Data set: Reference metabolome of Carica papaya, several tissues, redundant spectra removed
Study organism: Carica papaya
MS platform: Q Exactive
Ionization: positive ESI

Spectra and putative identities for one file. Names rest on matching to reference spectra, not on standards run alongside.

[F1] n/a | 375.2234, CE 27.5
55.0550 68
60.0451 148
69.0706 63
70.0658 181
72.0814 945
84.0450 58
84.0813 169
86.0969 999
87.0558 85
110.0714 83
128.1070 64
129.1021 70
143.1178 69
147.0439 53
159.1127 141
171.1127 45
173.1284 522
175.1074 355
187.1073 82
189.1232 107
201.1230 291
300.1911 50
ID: C16H31N4O6+; most likely C16H30N4O6 as [M+H]+. No structure assigned.
Annotated peaks: 55.0550 = C4H7+; 60.0451 = C2H6NO+; 69.0706 = C5H9+; 70.0658 = C4H8N+; 72.0814 = C4H10N+; 84.0450 = C4H6NO+; 84.0813 = C5H10N+; 86.0969 = C5H12N+; 87.0558 = C3H7N2O+; 110.0714 = C5H8N3+; 128.1070 = C7H14NO+; 129.1021 = C6H13N2O+; 143.1178 = C7H15N2O+; 147.0439 = C9H7O2+; 159.1127 = C7H15N2O2+; 171.1127 = C8H15N2O2+; 173.1284 = C8H17N2O2+; 175.1074 = C7H15N2O3+; 187.1073 = C8H15N2O3+ loss of C8H16N2O3; 189.1232 = C8H17N2O3+ loss of C8H14N2O3; 201.1230 = C9H17N2O3+ loss of C7H14N2O3; 300.1911 = C14H26N3O4+ loss of C2H5NO2

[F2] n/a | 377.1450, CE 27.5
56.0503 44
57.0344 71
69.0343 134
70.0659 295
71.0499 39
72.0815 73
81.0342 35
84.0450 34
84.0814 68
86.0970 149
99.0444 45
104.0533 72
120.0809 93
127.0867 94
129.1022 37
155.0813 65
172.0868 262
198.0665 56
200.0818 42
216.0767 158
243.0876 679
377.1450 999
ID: [M+H]+ of C17H20N4O6. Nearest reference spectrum Riboflavin, Cc1cc2nc3c(=O)[nH]c(=O)nc-3n(CC(O)C(O)C(O)CO)c2cc1C; the fit is partial, so an isomer is as likely.
Annotated peaks: 57.0344 = C3H5O+; 69.0343 = C4H5O+; 71.0499 = C4H7O+; 81.0342 = C5H5O+; 99.0444 = C5H7O2+; 172.0868 = C10H10N3+; 198.0665 = C11H8N3O+ loss of C6H13NO5; 200.0818 = C11H10N3O+ loss of C6H11NO5; 216.0767 = C11H10N3O2+ loss of C6H11NO4; 377.1450 = precursor

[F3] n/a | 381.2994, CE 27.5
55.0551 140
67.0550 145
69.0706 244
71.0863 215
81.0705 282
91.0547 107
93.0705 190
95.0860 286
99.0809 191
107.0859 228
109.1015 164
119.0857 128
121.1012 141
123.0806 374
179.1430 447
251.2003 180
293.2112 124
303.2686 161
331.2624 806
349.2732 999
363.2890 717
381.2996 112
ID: The ion is C23H41O4+.
Annotated peaks: 55.0551 = C4H7+; 67.0550 = C5H7+; 69.0706 = C5H9+; 71.0863 = C5H11+; 81.0705 = C6H9+; 91.0547 = C7H7+; 93.0705 = C7H9+; 95.0860 = C7H11+; 99.0809 = C6H11O+; 107.0859 = C8H11+; 109.1015 = C8H13+; 119.0857 = C9H11+; 121.1012 = C9H13+; 123.0806 = C8H11O+; 179.1430 = C12H19O+; 251.2003 = C16H27O2+ loss of C7H14O2; 293.2112 = C18H29O3+ loss of C5H12O; 303.2686 = C21H35O+ loss of C2H6O3; 331.2624 = C22H35O2+ loss of CH6O2; 349.2732 = C22H37O3+ loss of CH4O; 363.2890 = C23H39O3+ loss of H2O; 381.2996 = precursor

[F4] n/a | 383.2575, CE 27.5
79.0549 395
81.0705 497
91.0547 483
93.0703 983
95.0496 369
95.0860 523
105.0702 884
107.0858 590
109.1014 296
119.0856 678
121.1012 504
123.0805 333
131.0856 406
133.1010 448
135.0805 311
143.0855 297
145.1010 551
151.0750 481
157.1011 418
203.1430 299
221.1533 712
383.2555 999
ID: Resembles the [M+H-H2O]+ spectrum of 5-[2-(furan-3-yl)ethyl]-8-hydroxy-5,6,8a-trimethyl-3,4,4a,6,7,8-hexahydronaphthalene-1-carboxylic acid (CC1CC(O)C2(C)C(C(=O)O)=CCCC2C1(C)CCc1ccoc1, m/z 315.1955); the precursor differs by +C5H8. That gives C25H35O3+. The scaffold is a hypothesis.
Annotated peaks: 79.0549 = C6H7+; 81.0705 = C6H9+; 91.0547 = C7H7+; 93.0703 = C7H9+; 95.0496 = C6H7O+; 95.0860 = C7H11+; 105.0702 = C8H9+; 107.0858 = C8H11+; 109.1014 = C8H13+; 119.0856 = C9H11+; 121.1012 = C9H13+; 123.0805 = C8H11O+; 131.0856 = C10H11+; 133.1010 = C10H13+; 135.0805 = C9H11O+; 143.0855 = C11H11+; 145.1010 = C11H13+; 157.1011 = C12H13+; 203.1430 = C14H19O+ loss of C11H16O2; 383.2555 = precursor

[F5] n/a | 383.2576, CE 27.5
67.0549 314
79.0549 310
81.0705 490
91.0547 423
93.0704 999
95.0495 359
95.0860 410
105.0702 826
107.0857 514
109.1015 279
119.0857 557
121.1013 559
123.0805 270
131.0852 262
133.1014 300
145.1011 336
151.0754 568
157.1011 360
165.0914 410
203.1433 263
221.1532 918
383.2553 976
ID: No annotation.

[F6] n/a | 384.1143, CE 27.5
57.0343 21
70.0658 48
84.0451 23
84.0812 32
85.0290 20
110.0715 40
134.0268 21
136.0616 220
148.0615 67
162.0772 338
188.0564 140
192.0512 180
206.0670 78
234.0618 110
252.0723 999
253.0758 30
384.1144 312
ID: Neutral formula C14H17N5O8 ([M+H]+); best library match S-N6-succinyladenosine, SMILES OC(=O)CC(Nc1ncnc2c1ncn2C1OC(CO)C(O)C1O)C(=O)O.
Annotated peaks: 85.0290 = C4H5O2+; 384.1144 = precursor

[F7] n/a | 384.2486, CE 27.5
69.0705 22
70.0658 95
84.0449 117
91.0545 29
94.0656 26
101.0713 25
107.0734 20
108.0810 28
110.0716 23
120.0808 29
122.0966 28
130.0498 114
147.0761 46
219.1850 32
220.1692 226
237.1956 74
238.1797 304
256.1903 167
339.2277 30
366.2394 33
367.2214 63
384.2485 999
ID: C19H34N3O5+; most likely C19H33N3O5 as [M+H]+. No structure assigned.
Chance of each structure for C19H33N3O5 [M+H]+: CC1NC(CCCCCCCC(=O)NC(CCC(N)=O)C(=O)O)C=CC1O (in silico), p=0.08; C=CC(=O)NCCCCCCCCCCC(=O)NC(CCC(N)=O)C(=O)O, p=0.06; none of these, p=0.86
Annotated peaks: 69.0705 = C5H9+; 70.0658 = C4H8N+; 84.0449 = C4H6NO+; 91.0545 = C7H7+; 94.0656 = C6H8N+; 101.0713 = C4H9N2O+; 108.0810 = C7H10N+; 110.0716 = C5H8N3+; 120.0808 = C8H10N+; 122.0966 = C8H12N+; 130.0498 = C5H8NO3+; 147.0761 = C5H11N2O3+; 219.1850 = C14H23N2+ loss of C5H11NO5; 220.1692 = C14H22NO+ loss of C5H12N2O4; 237.1956 = C14H25N2O+ loss of C5H9NO4; 238.1797 = C14H24NO2+ loss of C5H10N2O3; 256.1903 = C14H26NO3+ loss of C5H8N2O2; 339.2277 = C18H31N2O4+ loss of CH3NO; 366.2394 = C19H32N3O4+ loss of H2O; 367.2214 = C19H31N2O5+ loss of NH3; 384.2485 = precursor

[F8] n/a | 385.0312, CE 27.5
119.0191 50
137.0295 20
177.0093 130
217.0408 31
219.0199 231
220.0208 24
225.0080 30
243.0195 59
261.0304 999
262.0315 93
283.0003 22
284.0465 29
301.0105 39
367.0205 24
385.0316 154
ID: Unknown.

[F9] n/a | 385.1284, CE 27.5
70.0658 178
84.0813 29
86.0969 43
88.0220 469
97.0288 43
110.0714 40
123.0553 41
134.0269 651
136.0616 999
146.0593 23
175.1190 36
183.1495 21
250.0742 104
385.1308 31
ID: S-adenosylhomocysteine, C14H20N6O5S, [M+H]+, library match (level 2). SMILES Nc1ncnc2c1ncn2C1OC(CSCCC(N)C(=O)O)C(O)C1O.
Annotated peaks: 88.0220 = C3H6NS+; 97.0288 = C5H5O2+; 134.0269 = C4H8NO2S+ (*SCCC(N)C(=O)O); 250.0742 = C9H16NO5S+ (*C1OC(CSCCC(N)C(=O)O)C(O)C1O); 385.1308 = precursor

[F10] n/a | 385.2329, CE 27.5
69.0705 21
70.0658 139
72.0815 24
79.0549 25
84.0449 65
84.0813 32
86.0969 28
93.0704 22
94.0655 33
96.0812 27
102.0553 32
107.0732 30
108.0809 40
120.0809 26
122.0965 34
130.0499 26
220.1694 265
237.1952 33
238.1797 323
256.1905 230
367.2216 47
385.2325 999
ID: C19H33N2O6+; most likely C19H32N2O6 as [M+H]+. No structure assigned.
Annotated peaks: 69.0705 = C5H9+; 70.0658 = C4H8N+; 72.0815 = C4H10N+; 79.0549 = C6H7+; 84.0449 = C4H6NO+; 84.0813 = C5H10N+; 86.0969 = C5H12N+; 93.0704 = C7H9+; 94.0655 = C6H8N+; 96.0812 = C6H10N+; 102.0553 = C4H8NO2+; 108.0809 = C7H10N+; 120.0809 = C8H10N+; 122.0965 = C8H12N+; 130.0499 = C5H8NO3+; 220.1694 = C14H22NO+ loss of C5H11NO5; 238.1797 = C14H24NO2+ loss of C5H9NO4; 256.1905 = C14H26NO3+ loss of C5H7NO3; 367.2216 = C19H31N2O5+ loss of H2O; 385.2325 = precursor

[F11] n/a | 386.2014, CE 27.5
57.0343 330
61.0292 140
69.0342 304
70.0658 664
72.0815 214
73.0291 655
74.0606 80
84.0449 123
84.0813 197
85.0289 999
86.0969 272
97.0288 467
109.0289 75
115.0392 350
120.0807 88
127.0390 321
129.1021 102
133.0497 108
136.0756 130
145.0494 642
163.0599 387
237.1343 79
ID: The ion is C15H32NO10+.
Annotated peaks: 57.0343 = C3H5O+; 61.0292 = C2H5O2+; 69.0342 = C4H5O+; 73.0291 = C3H5O2+; 85.0289 = C4H5O2+; 97.0288 = C5H5O2+; 109.0289 = C6H5O2+; 115.0392 = C5H7O3+; 127.0390 = C6H7O3+; 133.0497 = C5H9O4+; 145.0494 = C6H9O4+; 163.0599 = C6H11O5+; 237.1343 = C10H21O6+ loss of C5H11NO4

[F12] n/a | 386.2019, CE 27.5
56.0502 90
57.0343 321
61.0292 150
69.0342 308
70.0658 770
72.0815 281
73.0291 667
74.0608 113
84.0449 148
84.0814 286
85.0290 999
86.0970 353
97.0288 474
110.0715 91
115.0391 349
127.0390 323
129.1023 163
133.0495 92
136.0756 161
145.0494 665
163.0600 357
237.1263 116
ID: The ion is C15H32NO10+.
Annotated peaks: 57.0343 = C3H5O+; 61.0292 = C2H5O2+; 69.0342 = C4H5O+; 73.0291 = C3H5O2+; 85.0290 = C4H5O2+; 97.0288 = C5H5O2+; 115.0391 = C5H7O3+; 127.0390 = C6H7O3+; 133.0495 = C5H9O4+; 145.0494 = C6H9O4+; 163.0600 = C6H11O5+

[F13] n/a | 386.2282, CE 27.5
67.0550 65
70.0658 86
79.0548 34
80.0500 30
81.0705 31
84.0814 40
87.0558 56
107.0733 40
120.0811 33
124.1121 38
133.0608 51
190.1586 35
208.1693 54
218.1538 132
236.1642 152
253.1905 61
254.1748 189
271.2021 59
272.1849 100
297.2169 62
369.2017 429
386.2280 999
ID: C18H32N3O6+; most likely C18H31N3O6 as [M+H]+. No structure assigned.
Annotated peaks: 67.0550 = C5H7+; 70.0658 = C4H8N+; 79.0548 = C6H7+; 80.0500 = C5H6N+; 81.0705 = C6H9+; 84.0814 = C5H10N+; 87.0558 = C3H7N2O+; 120.0811 = C8H10N+; 124.1121 = C8H14N+; 133.0608 = C4H9N2O3+; 190.1586 = C13H20N+ loss of C5H12N2O6; 208.1693 = C13H22NO+ loss of C5H10N2O5; 218.1538 = C14H20NO+ loss of C4H12N2O5; 236.1642 = C14H22NO2+ loss of C4H10N2O4; 253.1905 = C14H25N2O2+ loss of C4H7NO4; 254.1748 = C14H24NO3+ loss of C4H8N2O3; 271.2021 = C14H27N2O3+ loss of C4H5NO3; 272.1849 = C14H26NO4+ loss of C4H6N2O2; 297.2169 = C16H29N2O3+ loss of C2H3NO3; 369.2017 = C18H29N2O6+ loss of NH3; 386.2280 = precursor

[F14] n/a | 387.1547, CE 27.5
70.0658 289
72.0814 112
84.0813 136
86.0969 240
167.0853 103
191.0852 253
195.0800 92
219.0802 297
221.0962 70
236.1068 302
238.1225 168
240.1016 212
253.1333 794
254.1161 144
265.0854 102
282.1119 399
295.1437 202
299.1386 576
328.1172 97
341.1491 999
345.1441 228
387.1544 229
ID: C20H23N2O6+; most likely C20H22N2O6 as [M+H]+. No structure assigned.
Annotated peaks: 70.0658 = C4H8N+; 72.0814 = C4H10N+; 84.0813 = C5H10N+; 86.0969 = C5H12N+; 167.0853 = C13H11+; 191.0852 = C15H11+ loss of C5H12N2O6; 195.0800 = C14H11O+ loss of C6H12N2O5; 219.0802 = C16H11O+ loss of C4H12N2O5; 221.0962 = C16H13O+ loss of C4H10N2O5; 236.1068 = C16H14NO+ loss of C4H9NO5; 238.1225 = C16H16NO+ loss of C4H7NO5; 240.1016 = C15H14NO2+ loss of C5H9NO4; 253.1333 = C16H17N2O+ loss of C4H6O5; 254.1161 = C13H18O5+•; 265.0854 = C17H13O3+ loss of C3H10N2O3; 282.1119 = C17H16NO3+ loss of C3H7NO3; 295.1437 = C18H19N2O2+ loss of C2H4O4; 299.1386 = C17H19N2O3+ loss of C3H4O3; 328.1172 = C18H18NO5+ loss of C2H5NO; 341.1491 = C19H21N2O4+ loss of CH2O2; 345.1441 = C18H21N2O5+ loss of C2H2O; 387.1544 = precursor

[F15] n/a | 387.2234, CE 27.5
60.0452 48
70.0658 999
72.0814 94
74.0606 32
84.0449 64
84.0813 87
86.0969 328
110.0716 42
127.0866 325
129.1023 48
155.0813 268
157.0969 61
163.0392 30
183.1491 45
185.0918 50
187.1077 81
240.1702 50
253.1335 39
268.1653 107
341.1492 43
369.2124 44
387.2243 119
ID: C17H31N4O6+; most likely C17H30N4O6 as [M+H]+. No structure assigned.
Chance of each structure for C17H30N4O6 [M+H]+: CCC(C)C(NC(=O)C1CCCN1C(=O)CN)C(=O)NC(C(=O)O)C(C)O (in silico), p=0.12; none of these, p=0.88
Annotated peaks: 60.0452 = C2H6NO+; 70.0658 = C4H8N+; 72.0814 = C4H10N+; 84.0449 = C4H6NO+; 84.0813 = C5H10N+; 86.0969 = C5H12N+; 110.0716 = C5H8N3+; 127.0866 = C6H11N2O+; 129.1023 = C6H13N2O+; 155.0813 = C7H11N2O2+; 157.0969 = C7H13N2O2+; 183.1491 = C10H19N2O+; 185.0918 = C8H13N2O3+; 187.1077 = C8H15N2O3+; 240.1702 = C12H22N3O2+ loss of C5H9NO4; 268.1653 = C13H22N3O3+ loss of C4H9NO3; 369.2124 = C17H29N4O5+ loss of H2O; 387.2243 = precursor

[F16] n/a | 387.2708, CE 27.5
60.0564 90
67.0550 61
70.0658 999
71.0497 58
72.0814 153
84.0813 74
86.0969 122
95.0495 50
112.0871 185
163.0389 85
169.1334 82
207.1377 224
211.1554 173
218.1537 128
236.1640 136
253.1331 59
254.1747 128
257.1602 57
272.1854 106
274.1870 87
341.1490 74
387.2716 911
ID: Best ion formula, uncertain: C17H35N6O4+.
Chance of each structure for C17H34N6O4 [M+H]+: Val-Arg-Ile, CCC(C)C(NC(=O)C(CCCN=C(N)N)NC(=O)C(N)C(C)C)C(=O)O, p=0.12; Ile-Arg-Val, CCC(C)C(N)C(=O)NC(CCCN=C(N)N)C(=O)NC(C(=O)O)C(C)C, p=0.10; Arg-Val-Ile, CCC(C)C(NC(=O)C(NC(=O)C(N)CCCN=C(N)N)C(C)C)C(=O)O, p=0.09; Val-Arg-Leu, CC(C)CC(NC(=O)C(CCCN=C(N)N)NC(=O)C(N)C(C)C)C(=O)O, p=0.07; Arg-Val-Leu, CC(C)CC(NC(=O)C(NC(=O)C(N)CCCN=C(N)N)C(C)C)C(=O)O, p=0.07; none of these, p=0.55
Annotated peaks: 67.0550 = C5H7+; 70.0658 = C4H8N+; 71.0497 = C4H7O+; 72.0814 = C4H10N+; 84.0813 = C5H10N+; 86.0969 = C5H12N+; 95.0495 = C6H7O+; 112.0871 = C5H10N3+; 163.0389 = C9H7O3+; 169.1334 = C9H17N2O+; 207.1377 = C13H19O2+ loss of C4H16N6O2; 211.1554 = C10H19N4O+ loss of C7H16N2O3; 218.1537 = C14H20NO+ loss of C3H15N5O3; 236.1640 = C14H22NO2+ loss of C3H13N5O2; 254.1747 = C14H24NO3+ loss of C3H11N5O; 257.1602 = C11H21N4O3+ loss of C6H14N2O; 272.1854 = C14H26NO4+ loss of C3H9N5; 274.1870 = C11H24N5O3+ loss of C6H11NO; 387.2716 = precursor

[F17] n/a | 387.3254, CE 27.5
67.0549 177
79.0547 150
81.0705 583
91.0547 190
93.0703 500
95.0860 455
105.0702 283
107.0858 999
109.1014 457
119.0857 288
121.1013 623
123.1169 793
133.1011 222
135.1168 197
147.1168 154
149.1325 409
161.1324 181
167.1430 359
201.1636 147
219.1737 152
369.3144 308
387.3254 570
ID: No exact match. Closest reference: Protopanaxatriol, CC(C)=CCCC(C)(O)C1CCC2(C)C1C(O)CC1C3(C)CCC(O)C(C)(C)C3C(O)CC12C ([M+H-2H2O]+ 441.3727), shifted by -54.0470 (-C4H6). That gives C26H43O2+. The link is tentative.
Annotated peaks: 67.0549 = C5H7+; 79.0547 = C6H7+; 81.0705 = C6H9+; 91.0547 = C7H7+; 93.0703 = C7H9+; 95.0860 = C7H11+; 105.0702 = C8H9+; 107.0858 = C8H11+; 109.1014 = C8H13+; 119.0857 = C9H11+; 121.1013 = C9H13+; 123.1169 = C9H15+; 133.1011 = C10H13+; 135.1168 = C10H15+; 147.1168 = C11H15+; 149.1325 = C11H17+; 161.1324 = C12H17+; 201.1636 = C15H21+ loss of C11H22O2; 219.1737 = C15H23O+ loss of C11H20O; 369.3144 = C26H41O+ loss of H2O; 387.3254 = precursor

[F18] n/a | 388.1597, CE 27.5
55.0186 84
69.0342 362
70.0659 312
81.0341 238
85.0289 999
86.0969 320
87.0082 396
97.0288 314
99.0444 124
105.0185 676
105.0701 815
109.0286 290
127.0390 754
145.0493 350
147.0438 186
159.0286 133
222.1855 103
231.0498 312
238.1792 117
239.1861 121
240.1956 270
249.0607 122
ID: The ion is C17H26NO9+.
Annotated peaks: 55.0186 = C3H3O+; 69.0342 = C4H5O+; 81.0341 = C5H5O+; 85.0289 = C4H5O2+; 87.0082 = C3H3O3+; 97.0288 = C5H5O2+; 99.0444 = C5H7O2+; 105.0185 = C3H5O4+; 105.0701 = C8H9+; 109.0286 = C6H5O2+; 127.0390 = C6H7O3+; 145.0493 = C6H9O4+; 147.0438 = C9H7O2+; 159.0286 = C6H7O5+; 222.1855 = C14H24NO+ loss of C3H2O8; 231.0498 = C9H11O7+ loss of C8H15NO2; 249.0607 = C9H13O8+ loss of C8H13NO

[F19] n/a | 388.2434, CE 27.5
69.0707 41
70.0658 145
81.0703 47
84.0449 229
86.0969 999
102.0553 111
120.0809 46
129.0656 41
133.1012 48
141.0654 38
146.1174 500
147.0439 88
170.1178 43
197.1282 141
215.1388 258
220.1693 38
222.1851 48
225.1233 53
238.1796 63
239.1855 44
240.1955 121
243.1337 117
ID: C18H34N3O6+; most likely C18H33N3O6 as [M+H]+. No structure assigned.
Annotated peaks: 69.0707 = C5H9+; 70.0658 = C4H8N+; 81.0703 = C6H9+; 84.0449 = C4H6NO+; 86.0969 = C5H12N+; 102.0553 = C4H8NO2+; 120.0809 = C8H10N+; 129.0656 = C5H9N2O2+; 133.1012 = C10H13+; 146.1174 = C7H16NO2+; 147.0439 = C9H7O2+; 170.1178 = C9H16NO2+; 197.1282 = C10H17N2O2+ loss of C8H17NO4; 215.1388 = C10H19N2O3+ loss of C8H15NO3; 222.1851 = C14H24NO+ loss of C4H10N2O5; 225.1233 = C11H17N2O3+ loss of C7H17NO3; 238.1796 = C14H24NO2+ loss of C4H10N2O4; 240.1955 = C14H26NO2+ loss of C4H8N2O4; 243.1337 = C11H19N2O4+ loss of C7H15NO2

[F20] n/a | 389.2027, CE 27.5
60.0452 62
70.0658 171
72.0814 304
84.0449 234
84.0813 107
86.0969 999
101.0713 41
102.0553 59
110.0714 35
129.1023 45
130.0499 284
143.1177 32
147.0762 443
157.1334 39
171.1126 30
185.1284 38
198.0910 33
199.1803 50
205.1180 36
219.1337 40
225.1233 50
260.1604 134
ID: C16H29N4O7+; most likely C16H28N4O7 as [M+H]+. No structure assigned.
Chance of each structure for C16H28N4O7 [M+H]+: Ile-Glu-Gln, CCC(C)C(N)C(=O)NC(CCC(=O)O)C(=O)NC(CCC(N)=O)C(=O)O, p=0.10; Leu-Glu-Gln, CC(C)CC(N)C(=O)NC(CCC(=O)O)C(=O)NC(CCC(N)=O)C(=O)O, p=0.04; none of these, p=0.86
Annotated peaks: 60.0452 = C2H6NO+; 70.0658 = C4H8N+; 72.0814 = C4H10N+; 84.0449 = C4H6NO+; 84.0813 = C5H10N+; 86.0969 = C5H12N+; 101.0713 = C4H9N2O+; 102.0553 = C4H8NO2+; 129.1023 = C6H13N2O+; 130.0499 = C5H8NO3+; 147.0762 = C5H11N2O3+; 199.1803 = C11H23N2O+ loss of C5H6N2O6; 219.1337 = C9H19N2O4+ loss of C7H10N2O3; 225.1233 = C11H17N2O3+ loss of C5H12N2O4; 260.1604 = C11H22N3O4+ loss of C5H7NO3

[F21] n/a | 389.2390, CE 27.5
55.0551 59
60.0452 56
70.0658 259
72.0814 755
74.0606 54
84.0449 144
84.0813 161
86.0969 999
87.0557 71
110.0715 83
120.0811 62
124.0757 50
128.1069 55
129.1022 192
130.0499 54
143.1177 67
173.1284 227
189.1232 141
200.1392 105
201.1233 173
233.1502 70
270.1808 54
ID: C17H33N4O6+; most likely C17H32N4O6 as [M+H]+. No structure assigned.
Annotated peaks: 55.0551 = C4H7+; 60.0452 = C2H6NO+; 70.0658 = C4H8N+; 72.0814 = C4H10N+; 74.0606 = C3H8NO+; 84.0449 = C4H6NO+; 84.0813 = C5H10N+; 86.0969 = C5H12N+; 87.0557 = C3H7N2O+; 110.0715 = C5H8N3+; 120.0811 = C8H10N+; 124.0757 = C7H10NO+; 128.1069 = C7H14NO+; 129.1022 = C6H13N2O+; 130.0499 = C5H8NO3+; 143.1177 = C7H15N2O+; 173.1284 = C8H17N2O2+; 189.1232 = C8H17N2O3+; 200.1392 = C9H18N3O2+ loss of C8H15NO4; 201.1233 = C9H17N2O3+ loss of C8H16N2O3; 233.1502 = C10H21N2O4+ loss of C7H12N2O2; 270.1808 = C13H24N3O3+ loss of C4H9NO3

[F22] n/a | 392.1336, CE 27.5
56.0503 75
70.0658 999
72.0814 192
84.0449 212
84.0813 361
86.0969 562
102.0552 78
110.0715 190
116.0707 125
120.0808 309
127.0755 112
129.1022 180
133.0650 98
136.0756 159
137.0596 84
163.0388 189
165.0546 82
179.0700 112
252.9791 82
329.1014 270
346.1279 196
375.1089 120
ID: Best ion formula, uncertain: C19H22NO8+.
Annotated peaks: 56.0503 = C3H6N+; 70.0658 = C4H8N+; 72.0814 = C4H10N+; 84.0449 = C4H6NO+; 84.0813 = C5H10N+; 86.0969 = C5H12N+; 102.0552 = C4H8NO2+; 116.0707 = C5H10NO2+; 120.0808 = C8H10N+; 127.0755 = C7H11O2+; 133.0650 = C9H9O+; 136.0756 = C8H10NO+; 137.0596 = C8H9O2+; 163.0388 = C9H7O3+; 165.0546 = C9H9O3+; 179.0700 = C10H11O3+; 329.1014 = C18H17O6+ loss of CH5NO2; 346.1279 = C18H20NO6+ loss of CH2O2; 375.1089 = C19H19O8+ loss of NH3

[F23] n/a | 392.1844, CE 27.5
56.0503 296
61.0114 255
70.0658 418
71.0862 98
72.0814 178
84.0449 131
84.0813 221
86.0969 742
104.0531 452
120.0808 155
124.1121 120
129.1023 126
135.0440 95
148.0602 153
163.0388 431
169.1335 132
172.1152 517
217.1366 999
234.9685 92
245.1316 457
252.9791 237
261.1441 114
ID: C16H30N3O6S+; most likely C16H29N3O6S as [M+H]+. No structure assigned.
Annotated peaks: 56.0503 = C3H6N+; 61.0114 = C2H5S+; 70.0658 = C4H8N+; 71.0862 = C5H11+; 72.0814 = C4H10N+; 84.0449 = C4H6NO+; 84.0813 = C5H10N+; 86.0969 = C5H12N+; 104.0531 = C4H10NS+; 120.0808 = C8H10N+; 124.1121 = C8H14N+; 129.1023 = C6H13N2O+; 135.0440 = C8H7O2+; 148.0602 = C5H10NO4+; 163.0388 = C9H7O3+; 169.1335 = C9H17N2O+; 172.1152 = C9H18NS+; 217.1366 = C10H21N2OS+ loss of C6H9NO5; 245.1316 = C11H21N2O2S+ loss of C5H9NO4; 261.1441 = C11H21N2O5+ loss of C5H9NOS

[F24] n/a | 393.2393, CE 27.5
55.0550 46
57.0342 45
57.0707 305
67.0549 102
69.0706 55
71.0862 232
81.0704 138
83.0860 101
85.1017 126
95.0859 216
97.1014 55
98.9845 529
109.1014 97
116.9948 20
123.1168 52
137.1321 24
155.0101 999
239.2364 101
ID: The ion is C19H38O6P+. Class: Glycerophospholipids.
Chance of each structure for C19H37O6P [M+H]+: CPA(16:0/0:0), CCCCCCCCCCCCCCCC(=O)OCC1COP(=O)(O)O1, p=0.30; none of these, p=0.70
Annotated peaks: 55.0550 = C4H7+; 57.0342 = C3H5O+; 57.0707 = C4H9+; 67.0549 = C5H7+; 69.0706 = C5H9+; 71.0862 = C5H11+; 81.0704 = C6H9+; 83.0860 = C6H11+; 85.1017 = C6H13+; 95.0859 = C7H11+; 97.1014 = C7H13+; 98.9845 = H4O4P+; 109.1014 = C8H13+; 123.1168 = C9H15+; 155.0101 = C3H8O5P+; 239.2364 = C16H31O+ loss of C3H7O5P

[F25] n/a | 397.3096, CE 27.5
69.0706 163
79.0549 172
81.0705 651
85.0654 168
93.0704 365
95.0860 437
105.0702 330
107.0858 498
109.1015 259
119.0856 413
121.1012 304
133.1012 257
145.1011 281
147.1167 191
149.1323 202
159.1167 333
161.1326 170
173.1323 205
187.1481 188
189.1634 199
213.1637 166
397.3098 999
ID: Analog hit: methyl betulonate | C=C(C)C1CCC2(C(=O)OC)CCC3(C)C(CCC4C5(C)CCC(=O)C(C)(C)C5CCC43C)C12 | [M+H-H2O]+ | delta -54.0470 | -C4H6. That gives C27H41O2+. The link is tentative.
Annotated peaks: 69.0706 = C5H9+; 79.0549 = C6H7+; 81.0705 = C6H9+; 93.0704 = C7H9+; 95.0860 = C7H11+; 105.0702 = C8H9+; 107.0858 = C8H11+; 109.1015 = C8H13+; 119.0856 = C9H11+; 121.1012 = C9H13+; 133.1012 = C10H13+; 145.1011 = C11H13+; 147.1167 = C11H15+; 149.1323 = C11H17+; 159.1167 = C12H15+; 161.1326 = C12H17+; 173.1323 = C13H17+; 187.1481 = C14H19+; 189.1634 = C14H21+; 213.1637 = C16H21+ loss of C11H20O2; 397.3098 = precursor
